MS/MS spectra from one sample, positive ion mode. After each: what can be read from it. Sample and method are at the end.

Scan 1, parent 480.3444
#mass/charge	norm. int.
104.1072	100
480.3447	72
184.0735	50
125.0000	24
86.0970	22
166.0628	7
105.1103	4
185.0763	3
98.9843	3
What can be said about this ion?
Composition C24H51NO6P+; not identified further. Eluted at 734 s.
Assigned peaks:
  86.0970 = C5H12N+
  104.1072 = C5H14NO+
  125.0000 = C2H6O4P+
  166.0628 = C5H13NO3P+
  184.0735 = C5H15NO4P+
  480.3447 = C24H51NO6P+ (precursor)

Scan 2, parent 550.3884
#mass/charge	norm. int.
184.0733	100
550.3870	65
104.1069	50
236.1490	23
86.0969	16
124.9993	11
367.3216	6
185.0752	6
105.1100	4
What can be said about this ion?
lysophosphatidylcholine; LPC 20:1; C28H56NO7P; [M+H]+. The chain is known only by its carbons and double bonds. Eluted at 860 s.
Assigned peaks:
  86.0969 = C5H12N+
  104.1069 = C5H14NO+
  124.9993 = C2H6O4P+
  184.0733 = C5H15NO4P+
  367.3216 = C23H43O3+ loss of C5H14NO4P
  550.3870 = C28H57NO7P+ (precursor)

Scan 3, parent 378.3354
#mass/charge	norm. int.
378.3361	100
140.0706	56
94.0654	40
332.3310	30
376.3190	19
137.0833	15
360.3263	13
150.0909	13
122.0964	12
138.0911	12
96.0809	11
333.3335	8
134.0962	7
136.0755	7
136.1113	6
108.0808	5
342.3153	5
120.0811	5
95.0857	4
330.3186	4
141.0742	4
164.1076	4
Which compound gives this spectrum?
Likely formula C24H43NO2 ([M+H]+, ion C24H44NO2+). Eluted at 977 s.
Assigned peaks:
  94.0654 = C6H8N+
  95.0857 = C7H11+
  96.0809 = C6H10N+
  108.0808 = C7H10N+
  120.0811 = C8H10N+
  122.0964 = C8H12N+
  134.0962 = C9H12N+
  136.0755 = C8H10NO+
  136.1113 = C9H14N+
  137.0833 = C8H11NO+•
  138.0911 = C8H12NO+
  140.0706 = C7H10NO2+
  150.0909 = C9H12NO+
  164.1076 = C10H14NO+
  332.3310 = C23H42N+ loss of CH2O2
  342.3153 = C24H40N+ loss of 2 H2O
  360.3263 = C24H42NO+ loss of H2O
  378.3361 = C24H44NO2+ (precursor)

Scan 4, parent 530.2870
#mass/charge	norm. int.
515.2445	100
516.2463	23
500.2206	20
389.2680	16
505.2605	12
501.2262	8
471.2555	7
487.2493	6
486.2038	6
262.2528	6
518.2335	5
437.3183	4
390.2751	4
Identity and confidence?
No confident match or formula. Eluted at 1006 s.

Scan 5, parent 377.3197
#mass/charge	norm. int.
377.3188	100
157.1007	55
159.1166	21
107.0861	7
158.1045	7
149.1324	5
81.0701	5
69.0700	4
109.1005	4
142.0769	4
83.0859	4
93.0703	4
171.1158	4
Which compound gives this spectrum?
Composition C28H41+; not identified further. Eluted at 1062 s.
Assigned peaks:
  69.0700 = C5H9+
  81.0701 = C6H9+
  83.0859 = C6H11+
  93.0703 = C7H9+
  107.0861 = C8H11+
  109.1005 = C8H13+
  149.1324 = C11H17+
  157.1007 = C12H13+
  159.1166 = C12H15+
  377.3188 = C28H41+ (precursor)

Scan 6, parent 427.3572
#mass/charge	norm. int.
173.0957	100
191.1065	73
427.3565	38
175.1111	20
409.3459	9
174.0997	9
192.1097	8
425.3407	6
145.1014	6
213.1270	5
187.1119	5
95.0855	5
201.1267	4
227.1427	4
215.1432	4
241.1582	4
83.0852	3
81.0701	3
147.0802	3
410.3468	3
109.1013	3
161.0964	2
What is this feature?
Likely formula C29H46O2 ([M+H]+, ion C29H47O2+). Eluted at 1078 s.
Assigned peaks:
  95.0855 = C7H11+
  145.1014 = C11H13+
  173.0957 = C12H13O+
  175.1111 = C12H15O+
  187.1119 = C13H15O+
  191.1065 = C12H15O2+
  201.1267 = C14H17O+
  213.1270 = C15H17O+
  227.1427 = C16H19O+
  409.3459 = C29H45O+ loss of H2O
  427.3565 = C29H47O2+ (precursor)
Chance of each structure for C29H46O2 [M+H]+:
  CCC(CCC(C)C1CCC2C3=C(CCC21C)C1(C)CCC(O)CC1=CC3=O)C(C)C: 31%
  other: 69%

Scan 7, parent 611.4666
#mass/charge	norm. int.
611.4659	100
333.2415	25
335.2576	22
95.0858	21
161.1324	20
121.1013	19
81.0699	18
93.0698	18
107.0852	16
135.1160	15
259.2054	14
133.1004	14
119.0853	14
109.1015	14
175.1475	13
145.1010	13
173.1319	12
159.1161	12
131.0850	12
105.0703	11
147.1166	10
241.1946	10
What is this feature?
Composition C39H63O5+; not identified further. Eluted at 1079 s.
Assigned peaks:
  81.0699 = C6H9+
  93.0698 = C7H9+
  95.0858 = C7H11+
  105.0703 = C8H9+
  107.0852 = C8H11+
  109.1015 = C8H13+
  119.0853 = C9H11+
  121.1013 = C9H13+
  131.0850 = C10H11+
  133.1004 = C10H13+
  135.1160 = C10H15+
  145.1010 = C11H13+
  147.1166 = C11H15+
  159.1161 = C12H15+
  161.1324 = C12H17+
  173.1319 = C13H17+
  175.1475 = C13H19+
  241.1946 = C18H25+
  259.2054 = C18H27O+
  333.2415 = C21H33O3+
  335.2576 = C21H35O3+
  611.4659 = C39H63O5+ (precursor)

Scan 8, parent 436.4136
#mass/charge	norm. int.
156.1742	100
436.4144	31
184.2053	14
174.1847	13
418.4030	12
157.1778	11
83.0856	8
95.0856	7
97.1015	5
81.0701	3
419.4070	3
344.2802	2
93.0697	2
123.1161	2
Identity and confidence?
Composition C28H54NO2+; not identified further. Eluted at 1096 s.
Assigned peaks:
  83.0856 = C6H11+
  95.0856 = C7H11+
  97.1015 = C7H13+
  156.1742 = C10H22N+
  174.1847 = C10H24NO+
  184.2053 = C12H26N+
  418.4030 = C28H52NO+ loss of H2O
  436.4144 = C28H54NO2+ (precursor)

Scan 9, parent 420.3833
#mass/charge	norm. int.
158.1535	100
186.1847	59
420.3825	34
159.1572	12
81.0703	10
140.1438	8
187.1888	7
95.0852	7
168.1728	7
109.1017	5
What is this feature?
Tentative composition C27H50NO2+. Eluted at 1106 s.
Assigned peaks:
  81.0703 = C6H9+
  95.0852 = C7H11+
  109.1017 = C8H13+
  140.1438 = C9H18N+
  158.1535 = C9H20NO+
  186.1847 = C11H24NO+
  420.3825 = C27H50NO2+ (precursor)

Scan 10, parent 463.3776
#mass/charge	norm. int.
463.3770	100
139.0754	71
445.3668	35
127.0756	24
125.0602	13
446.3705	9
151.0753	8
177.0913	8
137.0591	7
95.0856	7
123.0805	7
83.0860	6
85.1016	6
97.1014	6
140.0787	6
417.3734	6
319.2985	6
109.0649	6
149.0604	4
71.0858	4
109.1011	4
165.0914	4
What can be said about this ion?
Composition C29H51O4+; not identified further. Eluted at 1134 s.
Assigned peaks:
  71.0858 = C5H11+
  83.0860 = C6H11+
  85.1016 = C6H13+
  95.0856 = C7H11+
  97.1014 = C7H13+
  109.0649 = C7H9O+
  109.1011 = C8H13+
  123.0805 = C8H11O+
  125.0602 = C7H9O2+
  127.0756 = C7H11O2+
  137.0591 = C8H9O2+
  139.0754 = C8H11O2+
  149.0604 = C9H9O2+
  151.0753 = C9H11O2+
  165.0914 = C10H13O2+
  177.0913 = C11H13O2+
  319.2985 = C22H39O+ loss of C7H12O3
  417.3734 = C28H49O2+ loss of CH2O2
  445.3668 = C29H49O3+ loss of H2O
  463.3770 = C29H51O4+ (precursor)

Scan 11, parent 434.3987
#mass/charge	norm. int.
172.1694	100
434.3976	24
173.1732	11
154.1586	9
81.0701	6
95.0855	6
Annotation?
Tentative composition C28H52NO2+. Eluted at 1135 s.
Assigned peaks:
  81.0701 = C6H9+
  95.0855 = C7H11+
  154.1586 = C10H20N+
  172.1694 = C10H22NO+
  434.3976 = C28H52NO2+ (precursor)

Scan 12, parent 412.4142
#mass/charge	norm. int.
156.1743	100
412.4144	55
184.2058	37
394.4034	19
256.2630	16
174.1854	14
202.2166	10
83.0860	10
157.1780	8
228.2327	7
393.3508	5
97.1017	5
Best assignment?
Likely formula C26H53NO2 ([M+H]+, ion C26H54NO2+). Eluted at 1135 s.
Assigned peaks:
  83.0860 = C6H11+
  97.1017 = C7H13+
  156.1743 = C10H22N+
  174.1854 = C10H24NO+
  184.2058 = C12H26N+
  202.2166 = C12H28NO+
  228.2327 = C14H30NO+ loss of C12H24O
  256.2630 = C16H34NO+ loss of C10H20O
  394.4034 = C26H52NO+ loss of H2O
  412.4144 = C26H54NO2+ (precursor)

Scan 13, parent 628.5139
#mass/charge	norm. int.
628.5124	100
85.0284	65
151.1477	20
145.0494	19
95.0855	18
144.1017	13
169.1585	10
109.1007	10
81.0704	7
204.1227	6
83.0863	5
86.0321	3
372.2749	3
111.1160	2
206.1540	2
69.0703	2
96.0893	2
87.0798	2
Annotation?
The ion is best explained as C36H70NO7+. Eluted at 1140 s.
Assigned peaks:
  81.0704 = C6H9+
  83.0863 = C6H11+
  85.0284 = C4H5O2+
  95.0855 = C7H11+
  109.1007 = C8H13+
  144.1017 = C7H14NO2+
  145.0494 = C6H9O4+
  151.1477 = C11H19+
  169.1585 = C11H21O+
  204.1227 = C9H18NO4+
  628.5124 = C36H70NO7+ (precursor)

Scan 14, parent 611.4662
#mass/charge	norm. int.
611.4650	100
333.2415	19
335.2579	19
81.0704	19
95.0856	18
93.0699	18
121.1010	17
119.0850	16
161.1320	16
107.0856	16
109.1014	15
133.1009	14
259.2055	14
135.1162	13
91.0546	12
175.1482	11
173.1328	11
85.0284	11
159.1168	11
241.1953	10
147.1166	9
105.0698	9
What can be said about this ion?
Composition C39H63O5+; not identified further. Eluted at 1157 s.
Assigned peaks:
  81.0704 = C6H9+
  85.0284 = C4H5O2+
  91.0546 = C7H7+
  93.0699 = C7H9+
  95.0856 = C7H11+
  105.0698 = C8H9+
  107.0856 = C8H11+
  109.1014 = C8H13+
  119.0850 = C9H11+
  121.1010 = C9H13+
  133.1009 = C10H13+
  135.1162 = C10H15+
  147.1166 = C11H15+
  159.1168 = C12H15+
  161.1320 = C12H17+
  173.1328 = C13H17+
  175.1482 = C13H19+
  241.1953 = C18H25+
  259.2055 = C18H27O+
  333.2415 = C21H33O3+
  335.2579 = C21H35O3+
  611.4650 = C39H63O5+ (precursor)

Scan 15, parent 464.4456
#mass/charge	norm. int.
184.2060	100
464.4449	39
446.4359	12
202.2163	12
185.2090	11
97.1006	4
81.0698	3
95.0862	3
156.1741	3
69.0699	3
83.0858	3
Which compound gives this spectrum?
Tentative composition C30H58NO2+. Eluted at 1161 s.
Assigned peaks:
  184.2060 = C12H26N+
  202.2163 = C12H28NO+
  446.4359 = C30H56NO+ loss of H2O
  464.4449 = C30H58NO2+ (precursor)

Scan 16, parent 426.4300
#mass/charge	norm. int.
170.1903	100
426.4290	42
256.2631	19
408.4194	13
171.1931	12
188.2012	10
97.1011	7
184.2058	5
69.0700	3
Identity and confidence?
Likely formula C27H55NO2 ([M+H]+, ion C27H56NO2+). Eluted at 1165 s.
Assigned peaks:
  97.1011 = C7H13+
  170.1903 = C11H24N+
  184.2058 = C12H26N+
  188.2012 = C11H26NO+
  256.2631 = C16H34NO+ loss of C11H22O
  408.4194 = C27H54NO+ loss of H2O
  426.4290 = C27H56NO2+ (precursor)

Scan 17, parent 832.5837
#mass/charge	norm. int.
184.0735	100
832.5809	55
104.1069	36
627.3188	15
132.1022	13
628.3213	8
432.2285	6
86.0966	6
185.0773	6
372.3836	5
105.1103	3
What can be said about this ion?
[M+H]+ of PC 40:7, C48H82NO8P (rule-based lipid annotation). Sum composition; the individual chains are not resolved. Eluted at 1191 s.
Assigned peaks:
  86.0966 = C5H12N+
  104.1069 = C5H14NO+
  132.1022 = C6H14NO2+
  184.0735 = C5H15NO4P+
  372.3836 = C23H50NO2+
  432.2285 = C24H35NO4P+
  832.5809 = C48H83NO8P+ (precursor)

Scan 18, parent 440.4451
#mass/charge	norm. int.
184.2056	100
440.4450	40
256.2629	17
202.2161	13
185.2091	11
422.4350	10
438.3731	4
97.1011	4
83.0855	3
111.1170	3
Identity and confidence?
Likely formula C28H57NO2 ([M+H]+, ion C28H58NO2+). Eluted at 1202 s.
Assigned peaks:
  184.2056 = C12H26N+
  202.2161 = C12H28NO+
  256.2629 = C16H34NO+ loss of C12H24O
  422.4350 = C28H56NO+ loss of H2O
  440.4450 = C28H58NO2+ (precursor)

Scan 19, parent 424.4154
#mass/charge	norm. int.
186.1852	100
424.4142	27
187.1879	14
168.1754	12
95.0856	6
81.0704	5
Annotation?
Composition C27H54NO2+; not identified further. Eluted at 1206 s.
Assigned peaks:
  81.0704 = C6H9+
  95.0856 = C7H11+
  168.1754 = C11H22N+
  186.1852 = C11H24NO+
  424.4142 = C27H54NO2+ (precursor)

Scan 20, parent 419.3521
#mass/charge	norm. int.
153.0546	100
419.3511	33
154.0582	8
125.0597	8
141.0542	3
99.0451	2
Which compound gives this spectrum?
Likely formula C27H46O3 ([M+H]+, ion C27H47O3+). Eluted at 1209 s.
Assigned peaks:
  125.0597 = C7H9O2+
  153.0546 = C8H9O3+
  419.3511 = C27H47O3+ (precursor)
Chance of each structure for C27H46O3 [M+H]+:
  CCCCCCCCCCCCCCCCCCCCC1=CC(=O)C=C(OC)C1=O (in silico): 8%
  COc1c(O)cc(O)cc1CCC(C)CCCC(C)CCCC(C)CCC=C(C)C: 4%
  other: 88%

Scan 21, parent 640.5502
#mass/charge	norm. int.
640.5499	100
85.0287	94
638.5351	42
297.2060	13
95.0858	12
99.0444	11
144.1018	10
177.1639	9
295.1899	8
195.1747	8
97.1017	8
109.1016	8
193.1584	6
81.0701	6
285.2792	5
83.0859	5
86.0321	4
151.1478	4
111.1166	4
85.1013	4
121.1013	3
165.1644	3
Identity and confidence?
Formula only (level 4): ion C38H74NO6+; adduct uncertain. Eluted at 1238 s.
Assigned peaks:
  81.0701 = C6H9+
  83.0859 = C6H11+
  85.0287 = C4H5O2+
  95.0858 = C7H11+
  97.1017 = C7H13+
  99.0444 = C5H7O2+
  109.1016 = C8H13+
  177.1639 = C13H21+
  193.1584 = C13H21O+
  195.1747 = C13H23O+
  285.2792 = C18H37O2+
  295.1899 = C17H27O4+
  297.2060 = C17H29O4+
  640.5499 = C38H74NO6+ (precursor)

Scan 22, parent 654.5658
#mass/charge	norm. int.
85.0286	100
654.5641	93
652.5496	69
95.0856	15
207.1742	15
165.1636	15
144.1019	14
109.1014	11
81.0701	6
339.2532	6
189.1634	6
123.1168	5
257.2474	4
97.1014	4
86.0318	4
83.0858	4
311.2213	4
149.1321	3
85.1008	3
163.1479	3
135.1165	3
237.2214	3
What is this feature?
The ion is best explained as C39H76NO6+. Eluted at 1251 s.
Assigned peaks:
  81.0701 = C6H9+
  85.0286 = C4H5O2+
  95.0856 = C7H11+
  97.1014 = C7H13+
  109.1014 = C8H13+
  123.1168 = C9H15+
  165.1636 = C12H21+
  189.1634 = C14H21+
  207.1742 = C14H23O+
  257.2474 = C16H33O2+
  339.2532 = C20H35O4+
  654.5641 = C39H76NO6+ (precursor)

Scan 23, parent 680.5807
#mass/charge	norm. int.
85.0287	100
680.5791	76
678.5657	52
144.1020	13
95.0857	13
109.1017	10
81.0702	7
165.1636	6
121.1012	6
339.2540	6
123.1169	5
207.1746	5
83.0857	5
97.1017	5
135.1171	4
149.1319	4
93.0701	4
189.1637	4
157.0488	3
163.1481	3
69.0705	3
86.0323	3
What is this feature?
Precursor ion composition C41H78NO6+; no structure assigned. Eluted at 1252 s.
Assigned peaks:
  81.0702 = C6H9+
  83.0857 = C6H11+
  85.0287 = C4H5O2+
  93.0701 = C7H9+
  95.0857 = C7H11+
  97.1017 = C7H13+
  109.1017 = C8H13+
  121.1012 = C9H13+
  123.1169 = C9H15+
  135.1171 = C10H15+
  149.1319 = C11H17+
  165.1636 = C12H21+
  207.1746 = C14H23O+
  339.2540 = C20H35O4+
  680.5791 = C41H78NO6+ (precursor)

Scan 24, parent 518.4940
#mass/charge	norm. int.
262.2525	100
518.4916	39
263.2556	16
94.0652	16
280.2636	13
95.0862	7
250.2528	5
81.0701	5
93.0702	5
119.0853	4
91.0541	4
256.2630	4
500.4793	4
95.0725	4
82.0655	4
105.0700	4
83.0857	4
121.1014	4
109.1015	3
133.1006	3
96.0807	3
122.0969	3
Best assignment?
Composition C34H64NO2+; not identified further. Eluted at 1281 s.
Assigned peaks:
  81.0701 = C6H9+
  91.0541 = C7H7+
  93.0702 = C7H9+
  94.0652 = C6H8N+
  95.0862 = C7H11+
  119.0853 = C9H11+
  250.2528 = C17H32N+
  256.2630 = C16H34NO+
  262.2525 = C18H32N+
  280.2636 = C18H34NO+
  518.4916 = C34H64NO2+ (precursor)

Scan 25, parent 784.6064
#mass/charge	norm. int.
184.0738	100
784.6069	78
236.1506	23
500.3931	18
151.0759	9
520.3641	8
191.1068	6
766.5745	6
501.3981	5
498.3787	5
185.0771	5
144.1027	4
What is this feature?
Level 3: DGTS 38:6 | C48H81NO7 | [M+H]+. Sum composition; the individual chains are not resolved. Eluted at 1317 s.
Assigned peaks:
  151.0759 = C9H11O2+
  191.1068 = C12H15O2+
  498.3787 = C28H52NO6+
  500.3931 = C28H54NO6+
  520.3641 = C30H50NO6+
  784.6069 = C48H82NO7+ (precursor)

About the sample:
Organism: Orbicella faveolata
Acquired on: impact II
Study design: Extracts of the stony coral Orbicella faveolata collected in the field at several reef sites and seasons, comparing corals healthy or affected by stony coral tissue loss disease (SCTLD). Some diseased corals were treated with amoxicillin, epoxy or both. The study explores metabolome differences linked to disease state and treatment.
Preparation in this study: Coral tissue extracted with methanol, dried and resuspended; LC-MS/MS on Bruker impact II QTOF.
Time: Winter
Treatment: amoxicillin
Setting: ECA
Material: coral tissue extract
Health: healthy (SCTLD absent)
Data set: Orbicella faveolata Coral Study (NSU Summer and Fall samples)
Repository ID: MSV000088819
